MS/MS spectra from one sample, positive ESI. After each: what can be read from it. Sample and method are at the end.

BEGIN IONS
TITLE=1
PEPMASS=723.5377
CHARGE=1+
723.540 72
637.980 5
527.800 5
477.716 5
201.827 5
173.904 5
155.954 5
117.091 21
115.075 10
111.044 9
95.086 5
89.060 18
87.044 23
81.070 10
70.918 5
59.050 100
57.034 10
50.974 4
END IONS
The ion is C40H76NaO9+. This ion alone may not settle the call. Estimated probability 0.97. Retention time: 9.3 min.
Peaks: m/z 57.034 C3H5O+; m/z 59.050 C3H7O+; m/z 81.070 C6H9+; m/z 87.044 C4H7O2+; m/z 95.086 C7H11+; m/z 111.044 C6H7O2+; m/z 115.075 C6H11O2+; m/z 117.091 C6H13O2+; m/z 723.540 C40H76NaO9+ precursor

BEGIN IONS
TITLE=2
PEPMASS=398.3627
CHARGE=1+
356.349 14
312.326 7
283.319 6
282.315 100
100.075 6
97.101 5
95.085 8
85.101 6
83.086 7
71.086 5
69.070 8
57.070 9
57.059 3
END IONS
The ion is C24H48NO3+. Estimated probability 0.99. Retention time: 9.3 min.
Peaks: m/z 57.070 C4H9+; m/z 69.070 C5H9+; m/z 71.086 C5H11+; m/z 83.086 C6H11+; m/z 85.101 C6H13+; m/z 95.085 C7H11+; m/z 97.101 C7H13+; m/z 100.075 C5H10NO+; m/z 282.315 C19H40N+ (loss of C5H8O3); m/z 312.326 C20H42NO+ (loss of C4H6O2)

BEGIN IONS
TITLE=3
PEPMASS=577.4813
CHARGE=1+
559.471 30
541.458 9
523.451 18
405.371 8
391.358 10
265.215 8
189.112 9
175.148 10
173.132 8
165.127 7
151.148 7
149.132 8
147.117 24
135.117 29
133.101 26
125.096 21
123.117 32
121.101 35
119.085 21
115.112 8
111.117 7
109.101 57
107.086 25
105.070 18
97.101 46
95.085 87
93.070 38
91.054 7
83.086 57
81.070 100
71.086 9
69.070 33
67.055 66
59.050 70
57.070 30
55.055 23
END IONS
Tentative composition C36H65O5+. This ion alone may not settle the call. Estimated probability 0.65. Retention time: 9.4 min.
Peaks: m/z 55.055 C4H7+; m/z 57.070 C4H9+; m/z 59.050 C3H7O+; m/z 67.055 C5H7+; m/z 69.070 C5H9+; m/z 71.086 C5H11+; m/z 81.070 C6H9+; m/z 83.086 C6H11+; m/z 91.054 C7H7+; m/z 93.070 C7H9+; m/z 95.085 C7H11+; m/z 97.101 C7H13+; m/z 105.070 C8H9+; m/z 107.086 C8H11+; m/z 109.101 C8H13+; m/z 111.117 C8H15+; m/z 115.112 C7H15O+; m/z 119.085 C9H11+; m/z 121.101 C9H13+; m/z 123.117 C9H15+; m/z 125.096 C8H13O+; m/z 133.101 C10H13+; m/z 135.117 C10H15+; m/z 147.117 C11H15+; m/z 149.132 C11H17+; m/z 151.148 C11H19+; m/z 165.127 C11H17O+; m/z 173.132 C13H17+; m/z 175.148 C13H19+; m/z 189.112 C9H17O4+; m/z 391.358 C26H47O2+ (loss of C10H18O3); m/z 405.371 C27H49O2+ (loss of C9H16O3); m/z 523.451 C36H59O2+ (loss of 3 H2O); m/z 559.471 C36H63O4+ (loss of H2O)

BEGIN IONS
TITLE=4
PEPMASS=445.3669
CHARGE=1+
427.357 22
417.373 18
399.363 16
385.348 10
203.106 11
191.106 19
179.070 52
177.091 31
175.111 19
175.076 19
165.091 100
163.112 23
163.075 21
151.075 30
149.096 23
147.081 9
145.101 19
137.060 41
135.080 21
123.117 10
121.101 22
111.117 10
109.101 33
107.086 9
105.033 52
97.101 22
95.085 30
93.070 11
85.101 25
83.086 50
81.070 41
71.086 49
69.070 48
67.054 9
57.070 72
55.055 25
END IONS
The ion is C29H49O3+. Likely class: Prenol lipids. Estimated probability 1.00. Retention time: 9.4 min.
Peaks: m/z 55.055 C4H7+; m/z 57.070 C4H9+; m/z 67.054 C5H7+; m/z 69.070 C5H9+; m/z 71.086 C5H11+; m/z 81.070 C6H9+; m/z 83.086 C6H11+; m/z 85.101 C6H13+; m/z 93.070 C7H9+; m/z 95.085 C7H11+; m/z 97.101 C7H13+; m/z 105.033 C7H5O+; m/z 107.086 C8H11+; m/z 109.101 C8H13+; m/z 111.117 C8H15+; m/z 121.101 C9H13+; m/z 123.117 C9H15+; m/z 135.080 C9H11O+; m/z 137.060 C8H9O2+; m/z 145.101 C11H13+; m/z 147.081 C10H11O+; m/z 149.096 C10H13O+; m/z 151.075 C9H11O2+; m/z 163.075 C10H11O2+; m/z 163.112 C11H15O+; m/z 165.091 C10H13O2+; m/z 175.076 C11H11O2+; m/z 175.111 C12H15O+; m/z 177.091 C11H13O2+; m/z 179.070 C10H11O3+; m/z 191.106 C12H15O2+; m/z 203.106 C13H15O2+; m/z 399.363 C28H47O+ (loss of CH2O2); m/z 417.373 C28H49O2+ (loss of CO); m/z 427.357 C29H47O2+ (loss of H2O)

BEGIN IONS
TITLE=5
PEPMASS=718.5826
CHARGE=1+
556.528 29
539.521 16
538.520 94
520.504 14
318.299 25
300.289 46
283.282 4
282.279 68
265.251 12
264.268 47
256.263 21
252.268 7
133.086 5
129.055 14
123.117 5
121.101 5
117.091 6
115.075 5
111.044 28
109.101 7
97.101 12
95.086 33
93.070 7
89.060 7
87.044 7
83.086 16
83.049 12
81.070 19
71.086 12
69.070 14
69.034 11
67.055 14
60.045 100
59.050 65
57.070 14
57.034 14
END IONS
C40H80NO9+; most likely C40H79NO9 as [M+H]+. No structure assigned. Likely class: Fatty Acyls. Estimated probability 0.95. Retention time: 9.4 min.
Peaks: m/z 57.034 C3H5O+; m/z 57.070 C4H9+; m/z 59.050 C3H7O+; m/z 60.045 C2H6NO+; m/z 67.055 C5H7+; m/z 69.034 C4H5O+; m/z 69.070 C5H9+; m/z 71.086 C5H11+; m/z 81.070 C6H9+; m/z 83.049 C5H7O+; m/z 83.086 C6H11+; m/z 87.044 C4H7O2+; m/z 93.070 C7H9+; m/z 95.086 C7H11+; m/z 97.101 C7H13+; m/z 109.101 C8H13+; m/z 111.044 C6H7O2+; m/z 115.075 C6H11O2+; m/z 117.091 C6H13O2+; m/z 121.101 C9H13+; m/z 123.117 C9H15+; m/z 129.055 C6H9O3+; m/z 252.268 C17H34N+; m/z 256.263 C16H34NO+; m/z 264.268 C18H34N+; m/z 282.279 C18H36NO+; m/z 300.289 C18H38NO2+; m/z 318.299 C18H40NO3+; m/z 538.520 C34H68NO3+ (loss of C6H12O6); m/z 556.528 C34H70NO4+ (loss of C6H10O5)

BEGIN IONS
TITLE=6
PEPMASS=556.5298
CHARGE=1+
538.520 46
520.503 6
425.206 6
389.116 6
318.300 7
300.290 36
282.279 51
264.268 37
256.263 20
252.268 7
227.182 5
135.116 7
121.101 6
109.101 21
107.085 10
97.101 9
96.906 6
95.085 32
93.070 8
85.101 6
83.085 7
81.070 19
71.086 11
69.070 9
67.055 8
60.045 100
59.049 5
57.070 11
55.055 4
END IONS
The ion is C34H70NO4+. Likely class: Sphingolipids. Estimated probability 1.00. Retention time: 9.4 min.
Peaks: m/z 55.055 C4H7+; m/z 57.070 C4H9+; m/z 59.049 C3H7O+; m/z 60.045 C2H6NO+; m/z 67.055 C5H7+; m/z 69.070 C5H9+; m/z 71.086 C5H11+; m/z 81.070 C6H9+; m/z 83.085 C6H11+; m/z 85.101 C6H13+; m/z 93.070 C7H9+; m/z 95.085 C7H11+; m/z 97.101 C7H13+; m/z 107.085 C8H11+; m/z 109.101 C8H13+; m/z 121.101 C9H13+; m/z 135.116 C10H15+; m/z 252.268 C17H34N+; m/z 256.263 C16H34NO+; m/z 264.268 C18H34N+; m/z 282.279 C18H36NO+; m/z 300.290 C18H38NO2+; m/z 318.300 C18H40NO3+; m/z 538.520 C34H68NO3+ (loss of H2O)

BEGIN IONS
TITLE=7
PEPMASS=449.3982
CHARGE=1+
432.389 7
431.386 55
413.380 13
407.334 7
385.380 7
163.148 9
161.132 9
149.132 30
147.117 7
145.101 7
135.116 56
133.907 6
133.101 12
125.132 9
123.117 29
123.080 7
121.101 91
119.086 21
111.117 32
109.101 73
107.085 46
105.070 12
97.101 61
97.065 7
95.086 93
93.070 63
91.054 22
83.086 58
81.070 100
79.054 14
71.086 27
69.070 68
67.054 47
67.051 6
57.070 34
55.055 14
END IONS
The ion is C29H53O3+. Estimated probability 0.99. Retention time: 9.4 min.
Peaks: m/z 55.055 C4H7+; m/z 57.070 C4H9+; m/z 67.054 C5H7+; m/z 69.070 C5H9+; m/z 71.086 C5H11+; m/z 79.054 C6H7+; m/z 81.070 C6H9+; m/z 83.086 C6H11+; m/z 91.054 C7H7+; m/z 93.070 C7H9+; m/z 95.086 C7H11+; m/z 97.065 C6H9O+; m/z 97.101 C7H13+; m/z 105.070 C8H9+; m/z 107.085 C8H11+; m/z 109.101 C8H13+; m/z 111.117 C8H15+; m/z 119.086 C9H11+; m/z 121.101 C9H13+; m/z 123.080 C8H11O+; m/z 123.117 C9H15+; m/z 125.132 C9H17+; m/z 133.101 C10H13+; m/z 135.116 C10H15+; m/z 145.101 C11H13+; m/z 147.117 C11H15+; m/z 149.132 C11H17+; m/z 161.132 C12H17+; m/z 163.148 C12H19+

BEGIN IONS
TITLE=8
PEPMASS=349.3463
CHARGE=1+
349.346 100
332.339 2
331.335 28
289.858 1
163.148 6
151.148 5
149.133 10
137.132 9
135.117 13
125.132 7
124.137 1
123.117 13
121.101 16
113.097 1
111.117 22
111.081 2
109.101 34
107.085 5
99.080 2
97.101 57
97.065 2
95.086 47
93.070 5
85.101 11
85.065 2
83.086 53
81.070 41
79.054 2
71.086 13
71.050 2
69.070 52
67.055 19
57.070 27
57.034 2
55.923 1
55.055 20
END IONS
The ion is C24H45O+. Likely class: Fatty Acyls. Estimated probability 1.00. Retention time: 9.5 min.
Peaks: m/z 55.055 C4H7+; m/z 57.070 C4H9+; m/z 67.055 C5H7+; m/z 69.070 C5H9+; m/z 71.050 C4H7O+; m/z 71.086 C5H11+; m/z 81.070 C6H9+; m/z 83.086 C6H11+; m/z 85.065 C5H9O+; m/z 85.101 C6H13+; m/z 93.070 C7H9+; m/z 95.086 C7H11+; m/z 97.065 C6H9O+; m/z 97.101 C7H13+; m/z 99.080 C6H11O+; m/z 107.085 C8H11+; m/z 109.101 C8H13+; m/z 111.117 C8H15+; m/z 121.101 C9H13+; m/z 123.117 C9H15+; m/z 125.132 C9H17+; m/z 135.117 C10H15+; m/z 137.132 C10H17+; m/z 149.133 C11H17+; m/z 151.148 C11H19+ (loss of C13H26O); m/z 163.148 C12H19+ (loss of C12H26O); m/z 331.335 C24H43+ (loss of H2O); m/z 349.346 C24H45O+ precursor

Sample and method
Organism: Mus musculus
MS platform: Q Exactive
Study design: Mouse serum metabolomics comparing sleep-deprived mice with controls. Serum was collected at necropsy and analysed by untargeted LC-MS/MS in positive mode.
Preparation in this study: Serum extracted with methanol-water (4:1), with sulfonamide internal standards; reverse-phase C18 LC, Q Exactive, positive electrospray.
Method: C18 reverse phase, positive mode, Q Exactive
Material: serum
Extract: methanol-water (4:1)
Strain: C57BL/6N
Treatment: sleep deprivation
Title: ONR Primary - plasma
